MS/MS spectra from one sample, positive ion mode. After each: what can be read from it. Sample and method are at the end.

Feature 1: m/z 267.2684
55.0551=139 [C4H7+]  57.0708=1000 [C4H9+]  67.0551=313 [C5H7+]  69.0706=226 [C5H9+]  71.0863=732 [C5H11+]  79.0552=21  81.0706=528 [C6H9+]  83.0862=235 [C6H11+]  85.0658=21  85.1019=402 [C6H13+]
95.0861=771 [C7H11+]  97.1019=242 [C7H13+]  109.1017=316 [C8H13+]  111.1171=100 [C8H15+]  123.1170=107 [C9H15+]  137.1332=26
Assignment: Composition C18H35O+; not identified further. Likely class: Fatty Acyls. Estimated probability 1.00. It comes off at 8 s.

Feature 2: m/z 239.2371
55.0551=130 [C4H7+]  57.0708=1000 [C4H9+]  67.0551=270 [C5H7+]  69.0707=179 [C5H9+]  71.0863=641 [C5H11+]  81.0706=359 [C6H9+]  83.0862=226 [C6H11+]  85.1019=312 [C6H13+]  95.0862=647 [C7H11+]  97.1018=121 [C7H13+]
109.1017=257 [C8H13+]  111.1173=23  123.1175=63 [C9H15+]
Assignment: Composition C16H31O+; not identified further. Estimated probability 1.00. It comes off at 8 s.

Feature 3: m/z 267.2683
55.0551=141 [C4H7+]  57.0707=1000 [C4H9+]  67.0550=282 [C5H7+]  69.0707=203 [C5H9+]  71.0863=715 [C5H11+]  81.0706=476 [C6H9+]  83.0862=230 [C6H11+]  85.1018=376 [C6H13+]  95.0861=715 [C7H11+]  97.1017=203 [C7H13+]
109.1016=303 [C8H13+]  111.1172=65 [C8H15+]  123.1174=106 [C9H15+]  137.1324=46 [C10H17+]
Assignment: Composition C18H35O+; not identified further. Estimated probability 1.00. It comes off at 13 s.
Possible structures for C18H34O [M+H]+ (probability): octadec-1-yn-3-ol, C#CC(O)CCCCCCCCCCCCCCC: 5%; octadec-1-en-5-one, C=CCCC(=O)CCCCCCCCCCCCC: 5%; octadec-17-en-6-one, C=CCCCCCCCCCCC(=O)CCCCC: 4%; none of these: 86%

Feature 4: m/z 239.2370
55.0551=114 [C4H7+]  57.0708=1000 [C4H9+]  67.0551=267 [C5H7+]  69.0707=152 [C5H9+]  71.0863=699 [C5H11+]  81.0706=434 [C6H9+]  83.0862=228 [C6H11+]  85.1018=393 [C6H13+]  89.0605=28  95.0861=712 [C7H11+]
97.1018=127 [C7H13+]  109.1017=279 [C8H13+]  123.1171=78 [C9H15+]
Assignment: Composition C16H31O+; not identified further. Likely class: Fatty Acyls. Estimated probability 1.00. It comes off at 13 s.

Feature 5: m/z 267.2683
55.0551=139 [C4H7+]  57.0708=1000 [C4H9+]  67.0551=289 [C5H7+]  69.0707=223 [C5H9+]  71.0863=751 [C5H11+]  81.0706=489 [C6H9+]  83.0862=266 [C6H11+]  85.0655=24  85.1019=372 [C6H13+]  95.0861=686 [C7H11+]
97.1018=232 [C7H13+]  109.1017=278 [C8H13+]  111.1172=75 [C8H15+]  123.1172=99 [C9H15+]  137.1329=30
Assignment: Composition C18H35O+; not identified further. Likely class: Fatty Acyls. Estimated probability 1.00. It comes off at 18 s.

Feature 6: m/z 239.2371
55.0551=132 [C4H7+]  57.0708=1000 [C4H9+]  67.0550=310 [C5H7+]  69.0707=214 [C5H9+]  71.0863=781 [C5H11+]  81.0706=442 [C6H9+]  83.0862=305 [C6H11+]  85.0654=20  85.1019=430 [C6H13+]  95.0862=690 [C7H11+]
97.1017=112 [C7H13+]  109.1017=317 [C8H13+]  111.1169=27  123.1172=67 [C9H15+]  133.0861=20
Assignment: Composition C16H31O+; not identified further. Likely class: Fatty Acyls. Estimated probability 1.00. It comes off at 19 s.

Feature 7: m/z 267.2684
55.0551=146 [C4H7+]  57.0708=1000 [C4H9+]  67.0551=301 [C5H7+]  69.0707=198 [C5H9+]  71.0863=728 [C5H11+]  81.0706=517 [C6H9+]  83.0863=221 [C6H11+]  85.0654=23  85.1019=394 [C6H13+]  95.0862=699 [C7H11+]
97.1019=215 [C7H13+]  109.1016=283 [C8H13+]  111.1173=75 [C8H15+]  123.1172=114 [C9H15+]  137.1327=48 [C10H17+]
Assignment: Composition C18H35O+; not identified further. Likely class: Fatty Acyls. Estimated probability 1.00. It comes off at 23 s.

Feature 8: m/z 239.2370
55.0551=153 [C4H7+]  57.0708=1000 [C4H9+]  67.0551=302 [C5H7+]  69.0707=172 [C5H9+]  71.0863=719 [C5H11+]  81.0706=439 [C6H9+]  83.0862=249 [C6H11+]  85.0653=30  85.1019=365 [C6H13+]  95.0861=733 [C7H11+]
97.1019=101 [C7H13+]  109.1017=275 [C8H13+]  123.1171=96 [C9H15+]  137.1328=26
Assignment: Composition C16H31O+; not identified further. Likely class: Fatty Acyls. Estimated probability 1.00. It comes off at 24 s.

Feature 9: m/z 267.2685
55.0551=126 [C4H7+]  57.0708=1000 [C4H9+]  67.0551=310 [C5H7+]  69.0707=211 [C5H9+]  71.0863=763 [C5H11+]  79.0550=24  81.0706=464 [C6H9+]  83.0862=210 [C6H11+]  85.1019=404 [C6H13+]  95.0861=672 [C7H11+]
97.1018=204 [C7H13+]  109.1017=298 [C8H13+]  111.1176=70 [C8H15+]  123.1172=108 [C9H15+]  137.1324=41 [C10H17+]
Assignment: Composition C18H35O+; not identified further. Likely class: Fatty Acyls. Estimated probability 1.00. It comes off at 29 s.

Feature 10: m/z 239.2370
55.0551=106 [C4H7+]  57.0708=1000 [C4H9+]  67.0551=253 [C5H7+]  69.0707=170 [C5H9+]  71.0863=684 [C5H11+]  81.0706=434 [C6H9+]  83.0862=247 [C6H11+]  85.0657=23  85.1018=392 [C6H13+]  95.0861=690 [C7H11+]
97.1017=103 [C7H13+]  109.1018=247 [C8H13+]  111.1176=31  123.1170=83 [C9H15+]  137.1334=28
Assignment: Composition C16H31O+; not identified further. Likely class: Fatty Acyls. Estimated probability 1.00. It comes off at 29 s.

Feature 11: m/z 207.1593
55.0551=126 [C4H7+]  57.0707=227 [C4H9+]  83.0863=58 [C6H11+]  89.0604=1000 [C4H9O2+]  101.0965=117 [C6H13O+]  107.0706=22 [C4H11O3+]  115.9647=31  120.0812=151  133.0862=142 [C6H13O3+ (C4H10O lost)]  145.1226=34 [C8H17O2+ (C2H6O2 lost)]
151.0967=98 [C6H15O4+ (C4H8 lost)]  166.0865=22
Assignment: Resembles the [M+H]+ spectrum of Tetraethyleneglycol monobutyl ether (CCCCOCCOCCOCCOCCO, m/z 251.1853); the precursor differs by -C2H4O. So [M+H]+ of C10H22O4. The scaffold is a hypothesis. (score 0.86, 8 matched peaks). It comes off at 336 s.

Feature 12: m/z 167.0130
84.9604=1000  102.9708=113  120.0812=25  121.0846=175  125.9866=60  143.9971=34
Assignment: Unknown. It comes off at 406 s.

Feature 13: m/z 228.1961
55.0552=174 [C4H7+]  67.0551=291 [C5H7+]  69.0707=190 [C5H9+]  81.0706=368 [C6H9+]  83.0863=353 [C6H11+]  93.0705=122 [C7H9+]  95.0861=1000 [C7H11+]  97.1019=277 [C7H13+]  109.1016=593 [C8H13+]  119.0860=163 [C9H11+]
128.9511=300  133.1013=243 [C10H13+ (C3H13NO2 lost)]  151.1480=122 [C11H19+ (C2H7NO2 lost)]  163.9405=547  175.1484=725 [C13H19+ (2 H2O + NH3 lost)]  186.9560=145  193.1592=307 [C13H21O+ (H2O + NH3 lost)]  228.1966=147 [C13H26NO2+ precursor]
Assignment: Composition C13H26NO2+; not identified further. Estimated probability 1.00. It comes off at 517 s.

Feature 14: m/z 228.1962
55.0552=142 [C4H7+]  67.0551=284 [C5H7+]  69.0707=186 [C5H9+]  81.0705=426 [C6H9+]  83.0862=374 [C6H11+]  93.0704=123 [C7H9+]  95.0861=1000 [C7H11+]  97.1018=273 [C7H13+]  109.1017=626 [C8H13+]  119.0859=189 [C9H11+]
128.9512=143  133.1014=207 [C10H13+ (C3H13NO2 lost)]  147.1171=125 [C11H15+ (C2H11NO2 lost)]  163.9405=256  175.1484=782 [C13H19+ (2 H2O + NH3 lost)]  193.1590=327 [C13H21O+ (H2O + NH3 lost)]  211.1695=139 [C13H23O2+ (NH3 lost)]  228.1958=151 [C13H26NO2+ precursor]
Assignment: Composition C13H26NO2+; not identified further. Likely class: Fatty Acyls. Estimated probability 1.00. It comes off at 522 s.

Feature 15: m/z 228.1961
55.0551=193 [C4H7+]  67.0550=306 [C5H7+]  69.0707=200 [C5H9+]  81.0706=445 [C6H9+]  83.0862=425 [C6H11+]  93.0705=140 [C7H9+]  95.0861=1000 [C7H11+]  97.1017=247 [C7H13+]  109.1016=628 [C8H13+]  111.0809=127 [C7H11O+]
119.0860=196 [C9H11+]  133.1015=260 [C10H13+ (C3H13NO2 lost)]  147.1170=157 [C11H15+ (C2H11NO2 lost)]  151.1483=116 [C11H19+ (C2H7NO2 lost)]  163.9405=232  175.1483=759 [C13H19+ (2 H2O + NH3 lost)]  193.1589=322 [C13H21O+ (H2O + NH3 lost)]  228.1962=158 [C13H26NO2+ precursor]
Assignment: Composition C13H26NO2+; not identified further. Likely class: Fatty Acyls. Estimated probability 1.00. It comes off at 527 s.

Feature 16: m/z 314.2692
57.0708=449 [C4H9+]  67.0550=199 [C5H7+]  71.0863=418 [C5H11+]  81.0706=426 [C6H9+]  95.0862=681 [C7H11+]  109.1017=295 [C8H13+]  121.1015=359 [C9H13+]  123.1171=168 [C9H15+]  139.1117=229 [C9H15O+]  141.0909=400 [C8H13O2+]
141.1277=576 [C9H17O+]  156.1385=268 [C9H18NO+]  158.1179=1000 [C8H16NO2+]  159.1019=317 [C8H15O3+]  183.1380=179 [C11H19O2+]  261.2210=154  279.2323=482 [C18H31O2+ (H2O + NH3 lost)]  296.2590=439 [C18H34NO2+ (H2O lost)]
Assignment: Composition C18H36NO3+; not identified further. Estimated probability 1.00. It comes off at 619 s.

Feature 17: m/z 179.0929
56.0142=25  79.0200=24  95.0611=178 [C5H7N2+ (C3H4N2O lost)]  97.0403=55 [C4H5N2O+ (C4H6N2 lost)]  101.9024=27  120.0565=51 [C6H6N3+ (C2H5NO lost)]  137.0825=1000 [C6H9N4+ (C2H2O lost)]  140.8693=27  161.0828=26  179.0929=262 [C8H11N4O+ precursor]
Assignment: Composition C8H11N4O+; not identified further. Estimated probability 1.00. It comes off at 759 s.

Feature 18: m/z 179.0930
68.0503=45 [C4H6N+]  69.0456=23  95.0610=193 [C5H7N2+ (C3H4N2O lost)]  96.0561=23  97.0403=35  110.0714=22  120.0560=37  137.0824=1000 [C6H9N4+ (C2H2O lost)]  138.0669=21  179.0929=208 [C8H11N4O+ precursor]
Assignment: Ion C8H11N4O+, likely [M+H]+ of C8H10N4O; structure open. Estimated probability 0.91. It comes off at 814 s.

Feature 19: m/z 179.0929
68.0502=31  95.0611=188 [C5H7N2+ (C3H4N2O lost)]  96.0560=23  97.0400=30  120.0561=46 [C6H6N3+ (C2H5NO lost)]  137.0824=1000 [C6H9N4+ (C2H2O lost)]  138.0663=20  179.0932=168 [C8H11N4O+ precursor]
Assignment: Composition C8H11N4O+; not identified further. Estimated probability 1.00. It comes off at 829 s.

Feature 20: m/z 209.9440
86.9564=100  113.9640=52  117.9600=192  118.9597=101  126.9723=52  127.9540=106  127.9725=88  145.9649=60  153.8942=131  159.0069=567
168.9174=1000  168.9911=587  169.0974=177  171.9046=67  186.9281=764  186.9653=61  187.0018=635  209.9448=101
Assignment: Not annotated. It comes off at 853 s.

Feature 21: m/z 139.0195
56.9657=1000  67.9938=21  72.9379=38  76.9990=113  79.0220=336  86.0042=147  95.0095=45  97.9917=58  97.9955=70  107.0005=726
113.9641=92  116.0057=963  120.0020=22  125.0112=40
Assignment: No confident match or formula. It comes off at 895 s.

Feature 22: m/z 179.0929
68.0503=42 [C4H6N+]  69.0455=43 [C3H5N2+]  95.0610=247 [C5H7N2+ (C3H4N2O lost)]  96.0562=41 [C4H6N3+ (C4H5NO lost)]  97.0403=21  110.0718=40  120.0560=64 [C6H6N3+ (C2H5NO lost)]  137.0824=1000 [C6H9N4+ (C2H2O lost)]  138.0665=24  179.0930=157 [C8H11N4O+ precursor]
Assignment: Composition C8H11N4O+; not identified further. Estimated probability 1.00. It comes off at 902 s.

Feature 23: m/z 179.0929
68.0503=36  69.0456=55 [C3H5N2+]  95.0610=232 [C5H7N2+ (C3H4N2O lost)]  96.0562=36  97.0403=24  110.0718=33  120.0560=63 [C6H6N3+ (C2H5NO lost)]  137.0824=1000 [C6H9N4+ (C2H2O lost)]  179.0930=177 [C8H11N4O+ precursor]
Assignment: Composition C8H11N4O+; not identified further. Estimated probability 1.00. It comes off at 907 s.

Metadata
Acquired on: Q Exactive
Run type: blank
Method: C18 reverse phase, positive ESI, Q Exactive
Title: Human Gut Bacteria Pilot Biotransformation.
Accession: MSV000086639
